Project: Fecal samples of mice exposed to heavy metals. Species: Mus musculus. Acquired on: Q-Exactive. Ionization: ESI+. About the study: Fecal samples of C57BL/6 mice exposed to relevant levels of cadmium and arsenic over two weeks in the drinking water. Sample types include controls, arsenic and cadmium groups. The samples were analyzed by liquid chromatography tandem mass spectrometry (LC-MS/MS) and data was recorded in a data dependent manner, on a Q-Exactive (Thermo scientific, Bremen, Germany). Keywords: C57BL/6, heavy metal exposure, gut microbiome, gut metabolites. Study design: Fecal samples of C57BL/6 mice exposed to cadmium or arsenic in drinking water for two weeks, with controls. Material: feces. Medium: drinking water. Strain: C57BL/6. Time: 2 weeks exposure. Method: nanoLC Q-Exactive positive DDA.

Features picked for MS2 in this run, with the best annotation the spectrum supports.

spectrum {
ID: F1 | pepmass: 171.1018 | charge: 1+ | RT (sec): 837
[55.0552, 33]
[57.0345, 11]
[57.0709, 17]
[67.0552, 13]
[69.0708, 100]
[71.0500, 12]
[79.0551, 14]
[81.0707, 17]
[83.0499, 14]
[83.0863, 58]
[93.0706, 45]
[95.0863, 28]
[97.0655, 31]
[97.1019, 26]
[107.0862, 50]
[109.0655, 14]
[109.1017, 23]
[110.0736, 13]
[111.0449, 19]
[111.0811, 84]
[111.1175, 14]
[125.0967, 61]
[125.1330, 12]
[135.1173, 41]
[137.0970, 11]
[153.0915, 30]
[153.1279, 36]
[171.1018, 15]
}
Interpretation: Likely formula C9H14O3 ([M+H]+, ion C9H15O3+).
Possible structures for C9H14O3 [M+H]+ (probability): 4-hydroxybut-2-enyl 2-methylbut-2-enoate, CC=C(C)C(=O)OCC=CCO 0.18; [(Z)-hex-2-enyl] 2-oxopropanoate, CCCC=CCOC(=O)C(C)=O 0.04; other 0.78

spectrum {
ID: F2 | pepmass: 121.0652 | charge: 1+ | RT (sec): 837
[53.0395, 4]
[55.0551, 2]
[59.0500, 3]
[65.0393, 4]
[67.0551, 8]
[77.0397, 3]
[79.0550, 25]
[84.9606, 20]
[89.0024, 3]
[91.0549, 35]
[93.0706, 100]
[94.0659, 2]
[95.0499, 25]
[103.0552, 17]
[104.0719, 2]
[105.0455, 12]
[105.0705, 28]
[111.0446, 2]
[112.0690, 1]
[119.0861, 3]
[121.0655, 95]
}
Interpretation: The ion is C8H9O+. Class: Benzene and substituted derivatives.

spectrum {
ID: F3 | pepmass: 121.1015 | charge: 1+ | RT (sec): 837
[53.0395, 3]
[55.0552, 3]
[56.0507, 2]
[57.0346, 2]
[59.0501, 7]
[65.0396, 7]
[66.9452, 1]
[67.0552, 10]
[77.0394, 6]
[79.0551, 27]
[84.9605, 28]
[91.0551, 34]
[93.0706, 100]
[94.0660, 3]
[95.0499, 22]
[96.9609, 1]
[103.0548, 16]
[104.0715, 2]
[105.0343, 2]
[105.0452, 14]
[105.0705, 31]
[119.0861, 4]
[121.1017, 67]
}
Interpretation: The ion is C9H13+.
Possible structures for C9H14O [M+H-H2O]+ (probability): 2-methylocta-3,5,7-trien-2-ol, C=CC=CC=CC(C)(C)O 0.06; nona-3,5,7-trien-2-ol, CC=CC=CC=CC(C)O 0.06; 2,6-dimethylhept-5-en-3-yn-2-ol, CC(C)=CC#CC(C)(C)O 0.04; other 0.84

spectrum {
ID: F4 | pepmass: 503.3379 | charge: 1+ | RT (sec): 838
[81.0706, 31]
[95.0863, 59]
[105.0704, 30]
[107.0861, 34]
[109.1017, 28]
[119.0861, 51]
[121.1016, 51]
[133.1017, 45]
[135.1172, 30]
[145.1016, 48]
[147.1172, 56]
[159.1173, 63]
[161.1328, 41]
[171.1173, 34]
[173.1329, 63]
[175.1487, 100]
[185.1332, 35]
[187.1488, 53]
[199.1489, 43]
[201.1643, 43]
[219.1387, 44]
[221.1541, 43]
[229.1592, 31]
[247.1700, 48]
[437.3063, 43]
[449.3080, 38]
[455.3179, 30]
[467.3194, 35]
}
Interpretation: C30H46O6, [M+H]+: ilexgeninA or an isomer (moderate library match). CC1CCC2(C(=O)O)CCC3(C)C(=CCC4C5(C)CCC(O)C(C)(C(=O)O)C5CCC43C)C2C1(C)O. Belongs to Prenol lipids.

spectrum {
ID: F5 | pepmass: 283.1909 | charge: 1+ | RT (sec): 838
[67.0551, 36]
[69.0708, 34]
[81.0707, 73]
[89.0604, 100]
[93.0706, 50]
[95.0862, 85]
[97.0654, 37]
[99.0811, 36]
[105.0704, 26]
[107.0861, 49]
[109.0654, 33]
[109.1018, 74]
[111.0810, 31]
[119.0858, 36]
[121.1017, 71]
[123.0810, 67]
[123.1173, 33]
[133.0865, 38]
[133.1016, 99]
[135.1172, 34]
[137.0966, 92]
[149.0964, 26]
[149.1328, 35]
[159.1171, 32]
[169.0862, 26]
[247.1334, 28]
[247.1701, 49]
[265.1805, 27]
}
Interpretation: Likely formula C16H26O4 ([M+H]+, ion C16H27O4+).
Possible structures for C16H26O4 [M+H]+ (probability): CC1=CC(C)C(O)C(CO)C=CCCCCC(=O)OC1 0.12; 5,8-dihydroxy-16-methyl-1-oxacyclohexadeca-3,11-dien-2-one, CC1CCCC=CCCC(O)CCC(O)C=CC(=O)O1 0.04; other 0.84

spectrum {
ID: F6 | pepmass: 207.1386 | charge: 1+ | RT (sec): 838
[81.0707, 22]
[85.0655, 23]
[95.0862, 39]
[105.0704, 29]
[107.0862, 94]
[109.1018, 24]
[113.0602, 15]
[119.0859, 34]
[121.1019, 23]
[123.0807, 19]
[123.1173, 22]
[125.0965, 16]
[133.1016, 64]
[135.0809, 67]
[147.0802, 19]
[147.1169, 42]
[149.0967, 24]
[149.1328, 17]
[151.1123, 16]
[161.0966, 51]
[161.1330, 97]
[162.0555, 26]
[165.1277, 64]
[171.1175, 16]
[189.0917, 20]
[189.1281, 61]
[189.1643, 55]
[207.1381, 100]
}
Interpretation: The ion is C13H19O2+.

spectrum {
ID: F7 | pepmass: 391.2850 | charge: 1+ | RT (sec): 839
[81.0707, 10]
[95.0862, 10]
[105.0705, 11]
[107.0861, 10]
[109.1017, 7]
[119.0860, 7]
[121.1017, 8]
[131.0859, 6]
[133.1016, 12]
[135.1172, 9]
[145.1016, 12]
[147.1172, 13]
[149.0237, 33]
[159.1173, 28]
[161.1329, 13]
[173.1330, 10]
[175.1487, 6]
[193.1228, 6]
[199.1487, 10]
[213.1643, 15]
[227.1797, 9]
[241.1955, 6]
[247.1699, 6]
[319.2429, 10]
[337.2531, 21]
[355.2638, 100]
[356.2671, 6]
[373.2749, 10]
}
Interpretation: Likely formula C24H38O4 ([M+H]+, ion C24H39O4+). Class: Steroids and steroid derivatives.
Possible structures for C24H38O4 [M+H]+ (probability): CC(CCC(=O)O)C1CCC2C3CC(=O)C4CC(O)CCC4(C)C3CCC12C 0.09; 3beta,7beta-Dihydroxychol-5-en-24-oic Acid, CC(CCC(=O)O)C1CCC2C3C(O)C=C4CC(O)CCC4(C)C3CCC12C 0.05; other 0.86

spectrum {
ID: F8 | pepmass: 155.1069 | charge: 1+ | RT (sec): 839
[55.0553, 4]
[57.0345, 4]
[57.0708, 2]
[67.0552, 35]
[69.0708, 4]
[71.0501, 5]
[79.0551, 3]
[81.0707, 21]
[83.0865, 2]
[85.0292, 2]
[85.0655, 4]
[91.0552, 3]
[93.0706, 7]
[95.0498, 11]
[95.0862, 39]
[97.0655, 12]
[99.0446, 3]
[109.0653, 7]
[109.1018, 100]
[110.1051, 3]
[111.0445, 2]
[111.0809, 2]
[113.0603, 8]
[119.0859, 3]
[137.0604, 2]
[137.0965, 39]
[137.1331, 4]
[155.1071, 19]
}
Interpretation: The ion is C9H15O2+.

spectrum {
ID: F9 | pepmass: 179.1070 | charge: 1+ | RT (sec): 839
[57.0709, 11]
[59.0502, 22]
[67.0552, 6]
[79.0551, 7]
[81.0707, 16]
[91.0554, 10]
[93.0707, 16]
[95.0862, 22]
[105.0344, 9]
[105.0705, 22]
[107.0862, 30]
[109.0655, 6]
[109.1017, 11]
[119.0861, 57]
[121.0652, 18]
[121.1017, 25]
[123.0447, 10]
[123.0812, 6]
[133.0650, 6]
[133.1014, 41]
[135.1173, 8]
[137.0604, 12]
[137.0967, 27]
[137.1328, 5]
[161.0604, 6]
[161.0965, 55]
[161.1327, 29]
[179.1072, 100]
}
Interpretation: The ion is C11H15O2+.

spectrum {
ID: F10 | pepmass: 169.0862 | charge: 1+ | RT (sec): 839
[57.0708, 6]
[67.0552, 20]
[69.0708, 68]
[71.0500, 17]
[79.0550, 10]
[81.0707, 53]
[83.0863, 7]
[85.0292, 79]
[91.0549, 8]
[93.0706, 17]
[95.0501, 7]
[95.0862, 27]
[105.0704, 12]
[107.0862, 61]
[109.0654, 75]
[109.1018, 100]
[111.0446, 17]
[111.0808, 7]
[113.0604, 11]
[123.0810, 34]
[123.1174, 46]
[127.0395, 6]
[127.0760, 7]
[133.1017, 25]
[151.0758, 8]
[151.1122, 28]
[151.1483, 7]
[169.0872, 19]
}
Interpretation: The ion is C9H13O3+.

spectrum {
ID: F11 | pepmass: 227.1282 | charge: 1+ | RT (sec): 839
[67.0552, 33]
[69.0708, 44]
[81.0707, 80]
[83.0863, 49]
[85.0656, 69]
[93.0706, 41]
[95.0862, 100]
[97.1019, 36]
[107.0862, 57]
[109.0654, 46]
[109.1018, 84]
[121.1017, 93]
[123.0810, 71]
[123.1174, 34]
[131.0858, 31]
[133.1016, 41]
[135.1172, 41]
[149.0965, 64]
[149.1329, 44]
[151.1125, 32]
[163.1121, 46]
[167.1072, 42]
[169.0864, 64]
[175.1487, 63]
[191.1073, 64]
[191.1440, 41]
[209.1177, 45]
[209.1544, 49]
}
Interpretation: Likely formula C12H18O4 ([M+H]+, ion C12H19O4+).

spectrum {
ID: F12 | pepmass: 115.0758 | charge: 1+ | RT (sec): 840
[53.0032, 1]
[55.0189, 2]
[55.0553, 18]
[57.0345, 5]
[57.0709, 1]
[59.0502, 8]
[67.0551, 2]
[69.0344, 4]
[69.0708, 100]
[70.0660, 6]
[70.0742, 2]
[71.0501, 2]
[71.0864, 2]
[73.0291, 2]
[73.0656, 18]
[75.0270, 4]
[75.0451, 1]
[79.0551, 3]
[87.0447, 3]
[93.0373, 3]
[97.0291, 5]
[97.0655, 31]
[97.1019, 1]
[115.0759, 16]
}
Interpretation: The ion is C6H11O2+. Class: Lactones.

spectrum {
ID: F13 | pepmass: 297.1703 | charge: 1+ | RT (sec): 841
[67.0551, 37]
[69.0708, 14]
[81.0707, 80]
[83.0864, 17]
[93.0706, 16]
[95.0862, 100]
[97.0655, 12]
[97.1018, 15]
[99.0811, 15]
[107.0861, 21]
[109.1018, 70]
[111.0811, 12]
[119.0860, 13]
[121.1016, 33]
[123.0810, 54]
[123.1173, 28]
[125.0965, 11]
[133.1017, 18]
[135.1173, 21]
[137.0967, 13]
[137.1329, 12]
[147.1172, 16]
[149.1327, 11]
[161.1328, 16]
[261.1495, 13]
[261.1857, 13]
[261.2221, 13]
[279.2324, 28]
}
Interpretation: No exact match. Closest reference: 1,5,9-trihydroxy-5,7,7-trimethyl-4,5a,6,8,8a,9-hexahydro-1H-azuleno[5,6-c]furan-3-one, CC1(C)CC2C(O)C3=C(CC(C)(O)C2C1)C(=O)OC3O ([M+H]+ 283.1540), shifted by +14.0157 (+CH2). (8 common, 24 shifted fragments) Ion C16H25O5+, neutral C16H24O5. Treat the relationship as a lead only.

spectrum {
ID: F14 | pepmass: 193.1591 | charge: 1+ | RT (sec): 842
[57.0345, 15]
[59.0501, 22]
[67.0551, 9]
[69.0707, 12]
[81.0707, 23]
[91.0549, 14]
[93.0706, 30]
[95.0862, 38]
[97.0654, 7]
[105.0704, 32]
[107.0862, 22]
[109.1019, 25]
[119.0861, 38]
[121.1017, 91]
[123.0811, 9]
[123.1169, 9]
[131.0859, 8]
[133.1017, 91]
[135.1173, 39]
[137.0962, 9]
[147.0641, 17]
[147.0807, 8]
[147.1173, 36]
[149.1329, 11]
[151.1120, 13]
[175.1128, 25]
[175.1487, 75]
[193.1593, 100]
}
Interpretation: The ion is C13H21O+.

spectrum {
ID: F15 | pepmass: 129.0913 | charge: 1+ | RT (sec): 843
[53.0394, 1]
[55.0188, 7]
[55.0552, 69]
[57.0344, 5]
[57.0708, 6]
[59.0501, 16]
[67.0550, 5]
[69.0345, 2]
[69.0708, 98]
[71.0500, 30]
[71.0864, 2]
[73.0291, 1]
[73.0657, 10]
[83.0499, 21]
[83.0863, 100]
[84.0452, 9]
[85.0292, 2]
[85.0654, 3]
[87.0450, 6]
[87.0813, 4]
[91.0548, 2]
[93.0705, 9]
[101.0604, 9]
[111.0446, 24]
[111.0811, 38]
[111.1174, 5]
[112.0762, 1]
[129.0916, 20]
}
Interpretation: Likely formula C7H12O2 ([M+H]+, ion C7H13O2+).

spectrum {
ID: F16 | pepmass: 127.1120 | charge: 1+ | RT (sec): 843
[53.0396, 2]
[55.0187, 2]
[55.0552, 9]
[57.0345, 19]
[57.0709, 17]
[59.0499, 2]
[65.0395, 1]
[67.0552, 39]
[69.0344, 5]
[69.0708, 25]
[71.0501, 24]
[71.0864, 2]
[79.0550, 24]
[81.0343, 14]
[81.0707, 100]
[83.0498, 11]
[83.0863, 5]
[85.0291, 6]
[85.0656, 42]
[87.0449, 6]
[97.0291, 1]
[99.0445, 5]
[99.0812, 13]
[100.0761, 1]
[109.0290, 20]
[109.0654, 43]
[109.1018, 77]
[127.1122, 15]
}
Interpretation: The ion is C8H15O+.

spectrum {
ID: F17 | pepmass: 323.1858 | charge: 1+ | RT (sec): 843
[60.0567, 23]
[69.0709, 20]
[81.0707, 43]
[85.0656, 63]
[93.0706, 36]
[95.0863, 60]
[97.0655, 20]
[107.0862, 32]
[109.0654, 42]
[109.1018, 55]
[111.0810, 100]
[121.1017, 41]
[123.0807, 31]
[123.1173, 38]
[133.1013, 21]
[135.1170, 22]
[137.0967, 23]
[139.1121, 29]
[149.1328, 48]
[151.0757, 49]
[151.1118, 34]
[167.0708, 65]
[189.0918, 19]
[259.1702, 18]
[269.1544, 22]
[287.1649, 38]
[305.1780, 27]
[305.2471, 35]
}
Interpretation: The ion is C18H27O5+.

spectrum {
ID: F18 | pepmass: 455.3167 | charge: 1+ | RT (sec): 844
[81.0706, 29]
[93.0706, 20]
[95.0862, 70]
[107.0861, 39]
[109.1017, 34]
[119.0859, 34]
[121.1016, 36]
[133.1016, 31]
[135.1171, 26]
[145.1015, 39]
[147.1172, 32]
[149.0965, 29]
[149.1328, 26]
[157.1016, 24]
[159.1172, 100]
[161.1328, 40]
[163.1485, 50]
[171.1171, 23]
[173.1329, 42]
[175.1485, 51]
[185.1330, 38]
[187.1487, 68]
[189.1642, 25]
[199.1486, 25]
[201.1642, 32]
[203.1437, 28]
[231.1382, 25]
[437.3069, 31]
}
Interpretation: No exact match. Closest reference: Asiatic Acid, CC1CCC2(C(=O)O)CCC3(C)C(=CCC4C5(C)CC(O)C(O)C(C)(CO)C5CCC43C)C2C1C ([M+H-H2O]+ 471.3469), shifted by -16.0313 (-CH4). (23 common, 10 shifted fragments) That gives C29H43O4+. Treat the relationship as a lead only.

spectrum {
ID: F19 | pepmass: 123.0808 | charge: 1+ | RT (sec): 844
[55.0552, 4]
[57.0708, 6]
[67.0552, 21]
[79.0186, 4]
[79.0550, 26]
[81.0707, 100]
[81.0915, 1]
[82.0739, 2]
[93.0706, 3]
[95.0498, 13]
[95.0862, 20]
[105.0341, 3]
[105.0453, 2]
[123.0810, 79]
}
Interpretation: Likely formula C8H10O ([M+H]+, ion C8H11O+).
Possible structures for C8H10O [M+H]+ (probability): 4-Ethylphenol, CCc1ccc(O)cc1 0.14; 1-Phenylethanol, CC(O)c1ccccc1 0.07; 2-Ethylphenol, CCc1ccccc1O 0.04; 2-Methylbenzyl alcohol, Cc1ccccc1CO 0.03; other 0.72

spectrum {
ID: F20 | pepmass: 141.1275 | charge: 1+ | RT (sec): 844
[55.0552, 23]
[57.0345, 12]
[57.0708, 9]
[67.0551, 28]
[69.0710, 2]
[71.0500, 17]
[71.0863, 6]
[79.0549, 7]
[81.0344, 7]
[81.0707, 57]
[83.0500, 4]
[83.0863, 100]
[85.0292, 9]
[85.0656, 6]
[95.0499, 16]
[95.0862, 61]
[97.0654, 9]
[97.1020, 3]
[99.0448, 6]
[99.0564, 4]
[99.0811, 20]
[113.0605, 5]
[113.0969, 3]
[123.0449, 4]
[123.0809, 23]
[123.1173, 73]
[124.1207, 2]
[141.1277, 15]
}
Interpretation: The ion is C9H17O+.

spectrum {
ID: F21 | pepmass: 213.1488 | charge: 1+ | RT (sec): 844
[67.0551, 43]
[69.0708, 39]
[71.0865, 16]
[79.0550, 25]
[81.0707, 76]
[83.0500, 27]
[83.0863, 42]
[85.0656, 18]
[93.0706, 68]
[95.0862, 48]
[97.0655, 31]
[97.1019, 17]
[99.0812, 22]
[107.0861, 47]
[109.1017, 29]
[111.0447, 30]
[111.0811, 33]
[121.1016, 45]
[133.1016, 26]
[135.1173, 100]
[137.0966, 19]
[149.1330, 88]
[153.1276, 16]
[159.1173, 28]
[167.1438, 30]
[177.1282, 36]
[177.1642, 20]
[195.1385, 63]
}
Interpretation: The ion is C12H21O3+.

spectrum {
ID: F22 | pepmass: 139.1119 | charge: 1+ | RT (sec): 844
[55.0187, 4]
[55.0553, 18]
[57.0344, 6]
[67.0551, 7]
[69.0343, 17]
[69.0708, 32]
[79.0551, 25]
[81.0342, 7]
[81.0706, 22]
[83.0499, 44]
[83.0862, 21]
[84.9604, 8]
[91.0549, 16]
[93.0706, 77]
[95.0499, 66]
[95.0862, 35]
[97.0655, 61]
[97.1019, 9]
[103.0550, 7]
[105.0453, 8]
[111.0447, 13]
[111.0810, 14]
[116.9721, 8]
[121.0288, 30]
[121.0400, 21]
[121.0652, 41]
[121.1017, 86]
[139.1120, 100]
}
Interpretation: The ion is C9H15O+.
